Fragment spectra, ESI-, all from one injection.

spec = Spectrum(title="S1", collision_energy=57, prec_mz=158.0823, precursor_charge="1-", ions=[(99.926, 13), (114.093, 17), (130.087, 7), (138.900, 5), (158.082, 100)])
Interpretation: Likely formula C7H13NO3 ([M-H]-, ion C7H12NO3-). Estimated probability 0.98. tR 7.6 min.
Peak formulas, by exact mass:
- 158.082 precursor
- 130.087 C6H12NO2- (CO lost)
- 114.093 C6H12NO- (CO2 lost)
Possible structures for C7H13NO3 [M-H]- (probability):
- 3-amino-5-methyl-2-oxohexanoic acid, CC(C)CC(N)C(=O)C(=O)O, p=0.09
- 2-formamido-4-methylpentanoic acid, CC(C)CC(NC=O)C(=O)O, p=0.09
- 2-formamido-3-methylpentanoic acid, CCC(C)C(NC=O)C(=O)O, p=0.06
- 3-amino-4-methyl-2-oxohexanoic acid, CCC(C)C(N)C(=O)C(=O)O, p=0.05
- 2-(2-methylbutylamino)-2-oxoacetic acid, CCC(C)CNC(=O)C(=O)O, p=0.05
- none of these, p=0.66

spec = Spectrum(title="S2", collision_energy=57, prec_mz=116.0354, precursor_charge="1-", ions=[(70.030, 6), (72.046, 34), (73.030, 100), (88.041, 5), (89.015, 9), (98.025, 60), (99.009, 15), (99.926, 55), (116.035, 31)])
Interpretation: The ion is C4H6NO3-. Estimated probability 1.00. tR 6.3 min.
Peak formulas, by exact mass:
- 116.035 precursor
- 99.009 C4H3O3- (NH3 lost)
- 98.025 C4H4NO2- (H2O lost)
- 88.041 C3H6NO2- (CO lost)
- 73.030 C3H5O2- (HNCO lost)
- 72.046 C3H6NO- (CO2 lost)
- 70.030 C3H4NO- (CH2O2 lost)

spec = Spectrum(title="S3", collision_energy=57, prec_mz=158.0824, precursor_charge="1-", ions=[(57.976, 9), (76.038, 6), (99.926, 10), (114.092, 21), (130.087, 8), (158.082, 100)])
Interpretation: Likely formula C7H13NO3 ([M-H]-, ion C7H12NO3-). Estimated probability 0.99. tR 6.4 min.
Peak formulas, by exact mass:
- 158.082 precursor
- 130.087 C6H12NO2- (CO lost)
- 114.092 C6H12NO- (CO2 lost)
Possible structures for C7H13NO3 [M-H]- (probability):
- 3-amino-5-methyl-2-oxohexanoic acid, CC(C)CC(N)C(=O)C(=O)O, p=0.13
- 2-formamido-4-methylpentanoic acid, CC(C)CC(NC=O)C(=O)O, p=0.09
- 2-(2-methylbutylamino)-2-oxoacetic acid, CCC(C)CNC(=O)C(=O)O, p=0.05
- 3-amino-4-methyl-2-oxohexanoic acid, CCC(C)C(N)C(=O)C(=O)O, p=0.04
- 2-formamido-3-methylpentanoic acid, CCC(C)C(NC=O)C(=O)O, p=0.04
- none of these, p=0.65

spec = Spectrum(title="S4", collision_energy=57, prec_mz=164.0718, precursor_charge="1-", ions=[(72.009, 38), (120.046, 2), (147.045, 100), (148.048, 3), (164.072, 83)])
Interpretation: Phenylalanine, NC(Cc1ccccc1)C(=O)O; C9H11NO2, [M-H]-. No standard was run. Estimated probability 0.97. tR 6.9 min.
Peak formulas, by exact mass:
- 164.072 precursor
- 147.045 C9H7O2- (NH3 lost)
- 72.009 C2H2NO2- (C7H8 lost)
Possible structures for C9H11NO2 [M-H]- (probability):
- Phenylalanine, NC(Cc1ccccc1)C(=O)O, p=0.97
- none of these, p=0.03

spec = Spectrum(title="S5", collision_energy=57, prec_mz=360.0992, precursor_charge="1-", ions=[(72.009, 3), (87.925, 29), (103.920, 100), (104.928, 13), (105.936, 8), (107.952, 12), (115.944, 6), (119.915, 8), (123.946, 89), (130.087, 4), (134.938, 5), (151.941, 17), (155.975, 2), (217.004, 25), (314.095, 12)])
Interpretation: No confident match or formula. tR 7.1 min.

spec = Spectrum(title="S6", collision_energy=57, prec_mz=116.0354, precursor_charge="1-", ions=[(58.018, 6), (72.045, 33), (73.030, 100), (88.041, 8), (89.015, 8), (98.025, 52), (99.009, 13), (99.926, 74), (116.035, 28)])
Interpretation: The ion is C4H6NO3-. Estimated probability 1.00. tR 6.1 min.
Peak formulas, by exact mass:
- 116.035 precursor
- 99.009 C4H3O3- (NH3 lost)
- 98.025 C4H4NO2- (H2O lost)
- 88.041 C3H6NO2- (CO lost)
- 73.030 C3H5O2- (HNCO lost)
- 72.045 C3H6NO- (CO2 lost)

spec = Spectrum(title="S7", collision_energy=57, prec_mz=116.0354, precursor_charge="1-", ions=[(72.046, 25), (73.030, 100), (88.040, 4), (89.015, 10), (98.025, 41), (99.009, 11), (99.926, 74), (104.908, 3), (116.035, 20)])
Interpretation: The ion is C4H6NO3-. Estimated probability 1.00. tR 6.9 min.
Peak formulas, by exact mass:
- 116.035 precursor
- 99.009 C4H3O3- (NH3 lost)
- 98.025 C4H4NO2- (H2O lost)
- 73.030 C3H5O2- (HNCO lost)
- 72.046 C3H6NO- (CO2 lost)

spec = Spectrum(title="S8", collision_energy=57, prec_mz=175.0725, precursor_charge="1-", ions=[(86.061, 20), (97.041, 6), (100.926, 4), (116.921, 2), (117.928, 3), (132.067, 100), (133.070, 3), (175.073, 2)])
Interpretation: Likely formula C6H12N2O4 ([M-H]-, ion C6H11N2O4-). Estimated probability 0.99. tR 7.7 min.
Peak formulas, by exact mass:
- 175.073 precursor
- 132.067 C5H10NO3- (HNCO lost)
- 97.041 C4H5N2O- (C2H6O3 lost)
- 86.061 C4H8NO- (C2H3NO3 lost)
Possible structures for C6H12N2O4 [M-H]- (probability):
- NC(=O)OCCCC(N)C(=O)O (in silico), p=0.09
- 5-(carbamoylamino)-2-hydroxypentanoic acid, NC(=O)NCCCC(O)C(=O)O (in silico), p=0.05
- none of these, p=0.86

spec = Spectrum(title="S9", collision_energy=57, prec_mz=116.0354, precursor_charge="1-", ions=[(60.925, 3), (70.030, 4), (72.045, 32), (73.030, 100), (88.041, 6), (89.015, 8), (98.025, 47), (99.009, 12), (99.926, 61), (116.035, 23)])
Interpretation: The ion is C4H6NO3-. Estimated probability 1.00. tR 6.9 min.
Peak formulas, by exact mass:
- 116.035 precursor
- 99.009 C4H3O3- (NH3 lost)
- 98.025 C4H4NO2- (H2O lost)
- 88.041 C3H6NO2- (CO lost)
- 73.030 C3H5O2- (HNCO lost)
- 72.045 C3H6NO- (CO2 lost)

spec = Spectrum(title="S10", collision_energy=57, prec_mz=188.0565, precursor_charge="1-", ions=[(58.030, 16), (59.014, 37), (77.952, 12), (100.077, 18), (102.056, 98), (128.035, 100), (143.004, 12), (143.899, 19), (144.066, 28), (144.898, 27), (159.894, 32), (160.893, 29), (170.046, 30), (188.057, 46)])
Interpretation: Tentative: N-acetyl-dl-glutamic acid (C7H11NO5, [M-H]-), CC(=O)NC(CCC(=O)O)C(=O)O, or a close isomer. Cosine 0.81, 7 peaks. tR 7.7 min.
Peak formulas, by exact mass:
- 188.057 precursor
- 170.046 C7H8NO4- (H2O lost)
- 144.066 C6H10NO3- (CO2 lost)
- 128.035 C5H6NO3- (C2H4O2 lost)
- 102.056 C4H8NO2- (C3H2O3 lost)
- 100.077 C5H10NO- (C2O4 lost)
- 59.014 C2H3O2- (C5H7NO3 lost)
- 58.030 C2H4NO- (C5H6O4 lost)

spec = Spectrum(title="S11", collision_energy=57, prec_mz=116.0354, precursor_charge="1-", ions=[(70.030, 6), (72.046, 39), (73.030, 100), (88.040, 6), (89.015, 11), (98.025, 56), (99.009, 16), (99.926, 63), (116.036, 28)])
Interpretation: The ion is C4H6NO3-. Estimated probability 1.00. tR 6.4 min.
Peak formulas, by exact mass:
- 116.036 precursor
- 99.009 C4H3O3- (NH3 lost)
- 98.025 C4H4NO2- (H2O lost)
- 88.040 C3H6NO2- (CO lost)
- 73.030 C3H5O2- (HNCO lost)
- 72.046 C3H6NO- (CO2 lost)
- 70.030 C3H4NO- (CH2O2 lost)

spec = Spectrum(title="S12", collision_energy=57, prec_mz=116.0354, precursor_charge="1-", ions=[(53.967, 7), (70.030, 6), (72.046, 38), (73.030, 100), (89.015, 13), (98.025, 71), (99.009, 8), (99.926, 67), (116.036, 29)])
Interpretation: The ion is C4H6NO3-. Estimated probability 1.00. tR 6.2 min.
Peak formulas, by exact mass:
- 116.036 precursor
- 99.009 C4H3O3- (NH3 lost)
- 98.025 C4H4NO2- (H2O lost)
- 73.030 C3H5O2- (HNCO lost)
- 72.046 C3H6NO- (CO2 lost)
- 70.030 C3H4NO- (CH2O2 lost)

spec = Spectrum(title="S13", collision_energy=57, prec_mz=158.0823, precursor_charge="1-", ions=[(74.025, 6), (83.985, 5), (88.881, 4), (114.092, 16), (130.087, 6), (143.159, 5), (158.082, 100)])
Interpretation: Likely formula C7H13NO3 ([M-H]-, ion C7H12NO3-). Estimated probability 0.95. tR 7.0 min.
Peak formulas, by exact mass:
- 158.082 precursor
- 130.087 C6H12NO2- (CO lost)
- 114.092 C6H12NO- (CO2 lost)
- 83.985 C3O3-•
- 74.025 C2H4NO2- (C5H8O lost)

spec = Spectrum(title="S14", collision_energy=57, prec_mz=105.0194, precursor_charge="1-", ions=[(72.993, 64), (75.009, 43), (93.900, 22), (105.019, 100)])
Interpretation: The ion is C3H5O4-. Estimated probability 0.99. tR 7.8 min.
Peak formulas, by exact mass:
- 105.019 precursor
- 75.009 C2H3O3- (CH2O lost)
- 72.993 C2HO3- (CH4O lost)

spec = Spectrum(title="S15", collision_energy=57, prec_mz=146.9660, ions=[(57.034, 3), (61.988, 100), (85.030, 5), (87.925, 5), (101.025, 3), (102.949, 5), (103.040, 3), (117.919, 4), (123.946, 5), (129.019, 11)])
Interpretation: Unknown. tR 7.9 min.

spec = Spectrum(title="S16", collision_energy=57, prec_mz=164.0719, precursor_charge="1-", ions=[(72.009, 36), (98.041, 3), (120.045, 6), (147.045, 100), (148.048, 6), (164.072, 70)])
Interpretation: Phenylalanine, NC(Cc1ccccc1)C(=O)O; C9H11NO2, [M-H]-. No standard was run. Estimated probability 0.96. tR 7.0 min.
Peak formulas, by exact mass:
- 164.072 precursor
- 147.045 C9H7O2- (NH3 lost)
- 120.045 C7H6NO- (C2H4O lost)
- 72.009 C2H2NO2- (C7H8 lost)
Possible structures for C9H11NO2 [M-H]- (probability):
- Phenylalanine, NC(Cc1ccccc1)C(=O)O, p=0.96
- none of these, p=0.04

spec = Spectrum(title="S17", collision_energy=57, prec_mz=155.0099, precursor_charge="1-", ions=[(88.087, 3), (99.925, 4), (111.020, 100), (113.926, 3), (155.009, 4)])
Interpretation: Likely formula C5H4N2O4 ([M-H]-, ion C5H3N2O4-). Estimated probability 0.98. tR 7.4 min.
Peak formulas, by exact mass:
- 155.009 precursor
- 111.020 C4H3N2O2- (CO2 lost)
Possible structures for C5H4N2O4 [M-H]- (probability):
- Orotic acid, O=C(O)c1cc(O)nc(O)n1, p=0.36
- 2,4-dihydroxypyrimidine-5-carboxylic acid, O=C(O)c1c[nH]c(=O)[nH]c1=O, p=0.06
- 1H-pyrazole-3,5-dicarboxylic acid, O=C(O)c1cc(C(=O)O)[nH]n1, p=0.03
- none of these, p=0.55

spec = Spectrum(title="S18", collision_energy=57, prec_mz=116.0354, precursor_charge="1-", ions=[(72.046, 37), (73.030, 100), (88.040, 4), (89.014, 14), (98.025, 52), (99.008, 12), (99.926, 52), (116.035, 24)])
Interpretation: The ion is C4H6NO3-. Estimated probability 1.00. tR 6.5 min.
Peak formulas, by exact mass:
- 116.035 precursor
- 99.008 C4H3O3- (NH3 lost)
- 98.025 C4H4NO2- (H2O lost)
- 88.040 C3H6NO2- (CO lost)
- 73.030 C3H5O2- (HNCO lost)
- 72.046 C3H6NO- (CO2 lost)

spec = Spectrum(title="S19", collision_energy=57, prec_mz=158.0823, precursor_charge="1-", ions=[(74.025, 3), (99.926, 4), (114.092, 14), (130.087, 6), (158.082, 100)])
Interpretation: Likely formula C7H13NO3 ([M-H]-, ion C7H12NO3-). Estimated probability 0.98. tR 6.8 min.
Peak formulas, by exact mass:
- 158.082 precursor
- 130.087 C6H12NO2- (CO lost)
- 114.092 C6H12NO- (CO2 lost)
- 74.025 C2H4NO2- (C5H8O lost)
Possible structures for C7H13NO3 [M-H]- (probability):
- 3-amino-5-methyl-2-oxohexanoic acid, CC(C)CC(N)C(=O)C(=O)O, p=0.09
- 2-formamido-4-methylpentanoic acid, CC(C)CC(NC=O)C(=O)O, p=0.09
- 2-formamido-3-methylpentanoic acid, CCC(C)C(NC=O)C(=O)O, p=0.06
- 3-amino-4-methyl-2-oxohexanoic acid, CCC(C)C(N)C(=O)C(=O)O, p=0.05
- 2-(2-methylbutylamino)-2-oxoacetic acid, CCC(C)CNC(=O)C(=O)O, p=0.05
- none of these, p=0.66

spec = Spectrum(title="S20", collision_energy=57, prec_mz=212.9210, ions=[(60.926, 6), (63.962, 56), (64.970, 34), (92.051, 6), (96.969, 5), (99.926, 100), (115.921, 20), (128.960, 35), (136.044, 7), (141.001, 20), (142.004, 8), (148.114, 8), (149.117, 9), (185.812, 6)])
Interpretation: Not annotated. tR 7.0 min.

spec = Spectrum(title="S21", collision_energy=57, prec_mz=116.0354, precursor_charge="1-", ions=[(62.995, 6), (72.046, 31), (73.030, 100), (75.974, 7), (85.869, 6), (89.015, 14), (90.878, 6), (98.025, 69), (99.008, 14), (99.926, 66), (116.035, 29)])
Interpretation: The ion is C4H6NO3-. Estimated probability 1.00. tR 6.2 min.
Peak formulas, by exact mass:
- 116.035 precursor
- 99.008 C4H3O3- (NH3 lost)
- 98.025 C4H4NO2- (H2O lost)
- 73.030 C3H5O2- (HNCO lost)
- 72.046 C3H6NO- (CO2 lost)

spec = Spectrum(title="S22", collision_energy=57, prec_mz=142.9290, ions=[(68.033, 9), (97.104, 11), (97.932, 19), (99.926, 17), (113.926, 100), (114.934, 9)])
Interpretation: Unknown. tR 7.4 min.

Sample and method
Source given for the study: Eggerthella lenta
Acquired on: Thermo Q Exactive HF hybrid Orbitrap
Sample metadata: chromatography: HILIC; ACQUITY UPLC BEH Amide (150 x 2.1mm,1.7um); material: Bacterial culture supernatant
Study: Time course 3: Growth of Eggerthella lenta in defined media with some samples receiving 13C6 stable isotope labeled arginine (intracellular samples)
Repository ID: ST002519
